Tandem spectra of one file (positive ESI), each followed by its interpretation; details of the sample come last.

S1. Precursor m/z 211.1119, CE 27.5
(153.070, 0.257)[C12H9+ (loss of C3H6O)] (155.086, 0.488)[C12H11+ (loss of C3H4O)] (157.101, 0.420)[C12H13+ (loss of C3H2O)]
(168.094, 0.537)[C13H12+•] (178.078, 0.222)[C14H10+•] (181.101, 0.496)[C14H13+ (loss of CH2O)]
(183.117, 0.707)[C14H15+ (loss of CO)] (193.101, 0.698)[C15H13+ (loss of H2O)] (196.089, 0.214)[C14H12O+•]
(211.112, 1.000)[C15H15O+ (precursor)]
Assignment: The ion is C15H15O+.

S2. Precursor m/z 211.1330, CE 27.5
(55.055, 0.466)[C4H7+] (67.055, 0.307)[C5H7+] (79.055, 0.364)[C6H7+]
(81.034, 1.000)[C5H5O+] (81.071, 0.378)[C6H9+] (83.050, 0.537)[C5H7O+]
(83.086, 0.349)[C6H11+] (91.055, 0.361)[C7H7+] (95.050, 0.326)[C6H7O+]
(193.123, 0.337)[C12H17O2+ (loss of H2O)]
Assignment: The ion is C12H19O3+.
Ranked candidates for C12H18O3 [M+H]+: 47% 2-furan-octanoic acid, O=C(O)CCCCCCCc1ccco1; 53% none of these

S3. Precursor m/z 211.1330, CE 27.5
(55.055, 0.411)[C4H7+] (67.055, 0.289)[C5H7+] (79.055, 0.307)[C6H7+]
(81.034, 1.000)[C5H5O+] (81.071, 0.385)[C6H9+] (83.050, 0.458)[C5H7O+]
(83.086, 0.315)[C6H11+] (91.055, 0.322)[C7H7+] (95.050, 0.320)[C6H7O+]
(193.123, 0.344)[C12H17O2+ (loss of H2O)]
Assignment: The ion is C12H19O3+.
Ranked candidates for C12H18O3 [M+H]+: 47% 2-furan-octanoic acid, O=C(O)CCCCCCCc1ccco1; 53% none of these

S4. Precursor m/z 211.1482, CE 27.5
(129.070, 0.128)[C10H9+ (loss of C6H10)] (141.070, 0.122)[C11H9+ (loss of C5H10)] (143.086, 0.122)[C11H11+ (loss of C5H8)]
(154.078, 0.103)[C12H10+•] (155.086, 0.547)[C12H11+ (loss of C4H8)] (169.101, 0.671)[C13H13+ (loss of C3H6)]
(181.101, 0.091)[C14H13+ (loss of C2H6)] (183.117, 0.199)[C14H15+ (loss of C2H4)] (196.125, 0.100)[C15H16+•]
(211.148, 1.000)[C16H19+ (precursor)]
Assignment: The ion is C16H19+.

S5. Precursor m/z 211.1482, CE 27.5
(105.070, 0.095)[C8H9+] (129.070, 0.139)[C10H9+ (loss of C6H10)] (141.070, 0.122)[C11H9+ (loss of C5H10)]
(143.086, 0.127)[C11H11+ (loss of C5H8)] (155.086, 0.525)[C12H11+ (loss of C4H8)] (169.101, 0.702)[C13H13+ (loss of C3H6)]
(181.101, 0.092)[C14H13+ (loss of C2H6)] (183.117, 0.207)[C14H15+ (loss of C2H4)] (196.125, 0.100)[C15H16+•]
(211.148, 1.000)[C16H19+ (precursor)]
Assignment: The ion is C16H19+.

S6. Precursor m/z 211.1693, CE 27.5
(67.055, 0.329)[C5H7+] (81.071, 0.349)[C6H9+] (95.086, 0.437)[C7H11+]
(107.086, 0.285)[C8H11+] (109.102, 1.000)[C8H13+] (119.086, 0.248)
(133.101, 0.204)[C10H13+ (loss of C3H10O2)] (135.117, 0.656)[C10H15+ (loss of C3H8O2)] (137.096, 0.190)[C9H13O+ (loss of C4H10O)]
(175.148, 0.212)[C13H19+ (loss of 2 H2O)]
Assignment: The ion is C13H23O2+.

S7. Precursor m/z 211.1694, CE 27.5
(55.055, 0.182)[C4H7+] (67.055, 0.294)[C5H7+] (81.071, 0.315)[C6H9+]
(95.086, 0.415)[C7H11+] (107.086, 0.283)[C8H11+] (109.102, 1.000)[C8H13+]
(119.086, 0.265) (133.101, 0.214)[C10H13+ (loss of C3H10O2)] (135.117, 0.644)[C10H15+ (loss of C3H8O2)]
(175.148, 0.185)[C13H19+ (loss of 2 H2O)]
Assignment: The ion is C13H23O2+.

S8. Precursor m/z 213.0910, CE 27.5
(128.062, 0.152)[C10H8+•] (129.070, 0.221)[C10H9+ (loss of C4H4O2)] (141.070, 0.212)[C11H9+ (loss of C3H4O2)]
(142.078, 0.490)[C11H10+•] (152.062, 0.174)[C12H8+•] (157.101, 0.277)[C12H13+ (loss of C2O2)]
(167.086, 0.386)[C13H11+ (loss of CH2O2)] (170.073, 0.155)[C12H10O+•] (185.096, 0.547)[C13H13O+ (loss of CO)]
(213.091, 1.000)[C14H13O2+ (precursor)]
Assignment: The ion is C14H13O2+.

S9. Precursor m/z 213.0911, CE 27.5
(128.062, 0.187)[C10H8+•] (129.070, 0.226)[C10H9+ (loss of C4H4O2)] (141.070, 0.190)[C11H9+ (loss of C3H4O2)]
(142.078, 0.598)[C11H10+•] (152.062, 0.192)[C12H8+•] (157.101, 0.267)[C12H13+ (loss of C2O2)]
(167.086, 0.348)[C13H11+ (loss of CH2O2)] (170.073, 0.162)[C12H10O+•] (185.096, 0.592)[C13H13O+ (loss of CO)]
(213.091, 1.000)[C14H13O2+ (precursor)]
Assignment: The ion is C14H13O2+.

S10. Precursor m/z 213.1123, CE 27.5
(79.055, 0.083)[C6H7+] (91.055, 0.043)[C7H7+] (103.055, 0.120)[C8H7+]
(105.070, 0.091)[C8H9+] (107.050, 0.415)[C7H7O+] (123.044, 0.072)[C7H7O2+ (loss of C4H10O2)]
(135.081, 0.262)[C9H11O+ (loss of C2H6O3)] (163.076, 0.220)[C10H11O2+ (loss of CH6O2)] (167.071, 1.000)[C9H11O3+ (loss of C2H6O)]
(195.102, 0.148)[C11H15O3+ (loss of H2O)]
Assignment: The ion is C11H17O4+.

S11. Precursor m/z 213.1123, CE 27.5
(79.055, 0.087)[C6H7+] (91.055, 0.037) (103.055, 0.088)[C8H7+]
(105.070, 0.055)[C8H9+] (107.050, 0.598)[C7H7O+] (123.044, 0.072)[C7H7O2+ (loss of C4H10O2)]
(135.081, 0.149)[C9H11O+ (loss of C2H6O3)] (163.076, 0.241)[C10H11O2+ (loss of CH6O2)] (167.071, 1.000)[C9H11O3+ (loss of C2H6O)]
(195.102, 0.137)[C11H15O3+ (loss of H2O)]
Assignment: The ion is C11H17O4+.

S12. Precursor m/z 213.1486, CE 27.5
(55.055, 0.743)[C4H7+] (67.055, 0.330)[C5H7+] (71.050, 0.683)[C4H7O+]
(81.071, 0.373)[C6H9+] (83.086, 0.479)[C6H11+] (97.065, 1.000)[C6H9O+]
(97.102, 0.670)[C7H13+] (125.096, 0.384)[C8H13O+ (loss of C4H8O2)] (195.138, 0.450)[C12H19O2+ (loss of H2O)]
(213.148, 0.913)[C12H21O3+ (precursor)]
Assignment: The ion is C12H21O3+.

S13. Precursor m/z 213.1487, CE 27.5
(67.055, 0.710)[C5H7+] (79.055, 0.413)[C6H7+] (81.071, 1.000)[C6H9+]
(93.071, 0.608)[C7H9+] (107.086, 0.346)[C8H11+] (129.070, 0.338)[C10H9+ (loss of C2H12O3)]
(142.078, 0.586) (157.101, 0.524) (167.086, 0.341)
(185.096, 0.767)
Assignment: The ion is C12H21O3+.

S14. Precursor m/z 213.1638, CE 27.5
(91.055, 0.133)[C7H7+] (105.070, 0.184)[C8H9+] (119.086, 0.153)[C9H11+ (loss of C7H10)]
(129.070, 0.182)[C10H9+ (loss of C6H12)] (131.086, 0.214)[C10H11+ (loss of C6H10)] (143.086, 0.349)[C11H11+ (loss of C5H10)]
(145.101, 0.118)[C11H13+ (loss of C5H8)] (157.101, 0.447)[C12H13+ (loss of C4H8)] (171.117, 0.283)[C13H15+ (loss of C3H6)]
(213.164, 1.000)[C16H21+ (precursor)]
Assignment: The ion is C16H21+.

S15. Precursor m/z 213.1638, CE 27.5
(105.070, 0.369)[C8H9+] (119.086, 0.337)[C9H11+ (loss of C7H10)] (142.078, 0.274)[C11H10+•]
(143.086, 0.516)[C11H11+ (loss of C5H10)] (156.094, 0.152)[C12H12+•] (157.101, 0.659)[C12H13+ (loss of C4H8)]
(171.117, 0.420)[C13H15+ (loss of C3H6)] (185.097, 0.173) (185.133, 0.181)[C14H17+ (loss of C2H4)]
(213.164, 1.000)[C16H21+ (precursor)]
Assignment: The ion is C16H21+.

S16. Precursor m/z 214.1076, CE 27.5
(94.066, 0.256)[C6H8N+] (122.060, 0.753)[C7H8NO+ (loss of C3H8O3)] (132.958, 0.151)
(136.076, 0.416)[C8H10NO+ (loss of C2H6O3)] (140.071, 1.000)[C7H10NO2+ (loss of C3H6O2)] (150.969, 0.185)
(154.086, 0.314)[C8H12NO2+ (loss of C2H4O2)] (182.081, 0.217)[C9H12NO3+ (loss of CH4O)] (196.097, 0.157)[C10H14NO3+ (loss of H2O)]
(214.108, 0.530)[C10H16NO4+ (precursor)]
Assignment: C10H16NO4+; most likely C10H15NO4 as [M+H]+. No structure assigned.

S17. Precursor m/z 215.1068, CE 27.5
(128.062, 0.269)[C10H8+•] (129.070, 0.281)[C10H9+ (loss of C4H6O2)] (141.070, 0.264)[C11H9+ (loss of C3H6O2)]
(143.086, 0.322)[C11H11+ (loss of C3H4O2)] (154.078, 0.354)[C12H10+•] (169.101, 0.652)[C13H13+ (loss of CH2O2)]
(173.096, 0.194)[C12H13O+ (loss of C2H2O)] (187.112, 0.344)[C13H15O+ (loss of CO)] (197.096, 0.263)[C14H13O+ (loss of H2O)]
(215.107, 1.000)[C14H15O2+ (precursor)]
Assignment: The ion is C14H15O2+.

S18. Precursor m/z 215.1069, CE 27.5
(91.055, 0.213)[C7H7+] (128.062, 0.247)[C10H8+•] (129.070, 0.296)[C10H9+ (loss of C4H6O2)]
(141.070, 0.314)[C11H9+ (loss of C3H6O2)] (143.086, 0.293)[C11H11+ (loss of C3H4O2)] (154.078, 0.447)[C12H10+•]
(169.101, 0.835)[C13H13+ (loss of CH2O2)] (187.112, 0.390)[C13H15O+ (loss of CO)] (197.096, 0.246)[C14H13O+ (loss of H2O)]
(215.107, 1.000)[C14H15O2+ (precursor)]
Assignment: The ion is C14H15O2+.

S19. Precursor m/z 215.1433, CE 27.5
(131.086, 0.195)[C10H11+ (loss of C5H8O)] (145.101, 0.215)[C11H13+ (loss of C4H6O)] (157.101, 0.390)[C12H13+ (loss of C3H6O)]
(159.081, 0.249)[C11H11O+ (loss of C4H8)] (169.101, 0.141)[C13H13+ (loss of C2H6O)] (173.096, 0.273)[C12H13O+ (loss of C3H6)]
(173.133, 0.291)[C13H17+ (loss of C2H2O)] (182.109, 0.175)[C14H14+•] (197.133, 0.298)[C15H17+ (loss of H2O)]
(215.143, 1.000)[C15H19O+ (precursor)]
Assignment: The ion is C15H19O+.

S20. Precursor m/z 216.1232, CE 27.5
(81.071, 0.109)[C6H9+] (86.061, 0.542)[C4H8NO+] (101.024, 0.178)[C4H5O3+]
(109.065, 0.166)[C7H9O+] (111.081, 0.134)[C7H11O+] (116.107, 0.400)[C6H14NO+]
(137.060, 0.082)[C8H9O2+ (loss of C2H9NO2)] (170.118, 0.154)[C9H16NO2+ (loss of CH2O2)] (198.113, 1.000)[C10H16NO3+ (loss of H2O)]
(216.123, 0.590)[C10H18NO4+ (precursor)]
Assignment: C10H18NO4+; most likely C10H17NO4 as [M+H]+. No structure assigned.

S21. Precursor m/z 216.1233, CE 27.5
(73.029, 0.102)[C3H5O2+] (86.061, 0.573)[C4H8NO+] (101.024, 0.183)[C4H5O3+]
(109.065, 0.180)[C7H9O+] (111.081, 0.122)[C7H11O+] (116.107, 0.379)[C6H14NO+]
(155.070, 0.147)[C8H11O3+ (loss of C2H7NO)] (170.118, 0.152)[C9H16NO2+ (loss of CH2O2)] (198.113, 1.000)[C10H16NO3+ (loss of H2O)]
(216.123, 0.585)[C10H18NO4+ (precursor)]
Assignment: C10H18NO4+; most likely C10H17NO4 as [M+H]+. No structure assigned.

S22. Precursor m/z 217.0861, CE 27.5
(105.070, 0.247)[C8H9+] (128.062, 0.677)[C10H8+•] (129.070, 0.316)[C10H9+ (loss of C3H4O3)]
(143.086, 0.579)[C11H11+ (loss of C2H2O3)] (153.070, 0.244)[C12H9+ (loss of CH2O2 + H2O)] (161.097, 0.243)[C11H13O+ (loss of C2O2)]
(171.081, 0.801)[C12H11O+ (loss of CH2O2)] (189.091, 0.288)[C12H13O2+ (loss of CO)] (199.076, 0.242)[C13H11O2+ (loss of H2O)]
(217.086, 1.000)[C13H13O3+ (precursor)]
Assignment: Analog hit: Psilostachyin B | C=C1C(=O)OC2C1CCC(C)=C1CCC(=O)OC12C | [M+H-H2O]+ | delta -28.0313 | -C2H4. That gives C13H13O3+. Treat the relationship as a lead only.

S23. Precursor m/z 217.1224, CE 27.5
(79.055, 0.302)[C6H7+] (81.071, 0.617)[C6H9+] (105.070, 0.274)[C8H9+]
(109.065, 0.425)[C7H9O+] (111.044, 0.351)[C6H7O2+] (121.065, 1.000)[C8H9O+ (loss of C6H8O)]
(155.071, 0.367) (157.102, 0.282)[C12H13+ (loss of C2H4O2)] (199.112, 0.344)[C14H15O+ (loss of H2O)]
(217.123, 0.600)[C14H17O2+ (precursor)]
Assignment: The ion is C14H17O2+.

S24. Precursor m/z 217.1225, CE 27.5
(83.050, 0.601)[C5H7O+] (111.045, 0.736)[C6H7O2+] (143.086, 0.521)[C11H11+ (loss of C3H6O2)]
(145.101, 0.722)[C11H13+ (loss of C3H4O2)] (155.070, 0.889) (156.094, 0.435)[C12H12+•]
(161.096, 0.502)[C11H13O+ (loss of C3H4O)] (171.117, 1.000)[C13H15+ (loss of CH2O2)] (173.081, 0.474)
(217.122, 0.696)[C14H17O2+ (precursor)]
Assignment: The ion is C14H17O2+.

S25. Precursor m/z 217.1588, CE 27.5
(83.050, 0.091)[C5H7O+] (105.070, 0.161)[C8H9+] (111.044, 0.132)
(121.065, 0.153)[C8H9O+ (loss of C7H12)] (135.081, 0.175)[C9H11O+ (loss of C6H10)] (155.071, 0.148)
(161.096, 1.000)[C11H13O+ (loss of C4H8)] (171.117, 0.111)[C13H15+ (loss of C2H6O)] (175.112, 0.232)[C12H15O+ (loss of C3H6)]
(217.159, 0.426)[C15H21O+ (precursor)]
Assignment: The ion is C15H21O+.

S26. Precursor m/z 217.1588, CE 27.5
(81.071, 0.558)[C6H9+] (83.050, 0.386)[C5H7O+] (105.070, 0.580)[C8H9+]
(109.065, 0.419)[C7H9O+] (111.044, 0.433) (121.065, 1.000)[C8H9O+ (loss of C7H12)]
(155.071, 0.539) (157.101, 0.373)[C12H13+ (loss of C3H8O)] (161.096, 0.697)[C11H13O+ (loss of C4H8)]
(217.158, 0.569)[C15H21O+ (precursor)]
Assignment: The ion is C15H21O+.

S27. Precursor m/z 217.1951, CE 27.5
(81.071, 0.426)[C6H9+] (93.070, 0.365)[C7H9+] (95.086, 0.504)[C7H11+]
(107.086, 0.382)[C8H11+] (109.102, 0.368)[C8H13+] (121.101, 0.476)[C9H13+ (loss of C7H12)]
(135.117, 0.332)[C10H15+ (loss of C6H10)] (147.117, 0.306)[C11H15+ (loss of C5H10)] (161.133, 0.399)[C12H17+ (loss of C4H8)]
(217.195, 1.000)[C16H25+ (precursor)]
Assignment: The ion is C16H25+.

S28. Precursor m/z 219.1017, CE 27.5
(129.070, 0.448)[C10H9+ (loss of C3H6O3)] (131.086, 0.430)[C10H11+ (loss of C3H4O3)] (141.070, 0.371)[C11H9+ (loss of C2H6O3)]
(157.065, 0.227)[C11H9O+ (loss of C2H6O2)] (158.073, 0.212)[C11H10O+•] (159.081, 0.312)[C11H11O+ (loss of C2H4O2)]
(174.068, 0.801)[C11H10O2+•] (189.091, 0.992)[C12H13O2+ (loss of CH2O)] (201.091, 0.402)[C13H13O2+ (loss of H2O)]
(219.102, 1.000)[C13H15O3+ (precursor)]
Assignment: The ion is C13H15O3+.

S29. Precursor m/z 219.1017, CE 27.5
(129.070, 0.464)[C10H9+ (loss of C3H6O3)] (131.086, 0.441)[C10H11+ (loss of C3H4O3)] (141.070, 0.392)[C11H9+ (loss of C2H6O3)]
(157.065, 0.260)[C11H9O+ (loss of C2H6O2)] (158.073, 0.232)[C11H10O+•] (159.081, 0.341)[C11H11O+ (loss of C2H4O2)]
(174.068, 0.799)[C11H10O2+•] (189.091, 0.986)[C12H13O2+ (loss of CH2O)] (201.091, 0.418)[C13H13O2+ (loss of H2O)]
(219.102, 1.000)[C13H15O3+ (precursor)]
Assignment: The ion is C13H15O3+.

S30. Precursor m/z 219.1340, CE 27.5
(60.045, 1.000)[C2H6NO+] (86.097, 0.691)[C5H12N+] (98.976, 0.122)
(128.107, 0.037)[C7H14NO+ (loss of C2H5NO3)] (132.102, 0.465)[C6H14NO2+ (loss of C3H5NO2)] (158.118, 0.046)
(173.129, 0.278)[C8H17N2O2+ (loss of CH2O2)] (201.123, 0.037)[C9H17N2O3+ (loss of H2O)] (203.143, 0.078)
(219.134, 0.082)[C9H19N2O4+ (precursor)]
Assignment: [M+H]+, C9H18N2O4, CC(C)CC(NC(=O)C(N)CO)C(=O)O, Serylleucine [level 2] Regioisomers cannot be ruled out by MS2.

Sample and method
Organism listed for the study: Helianthus annuus
Mass spectrometer: Q Exactive
Data set: Reference metabolome of Helianthus annuus, several tissues, redundant spectra removed
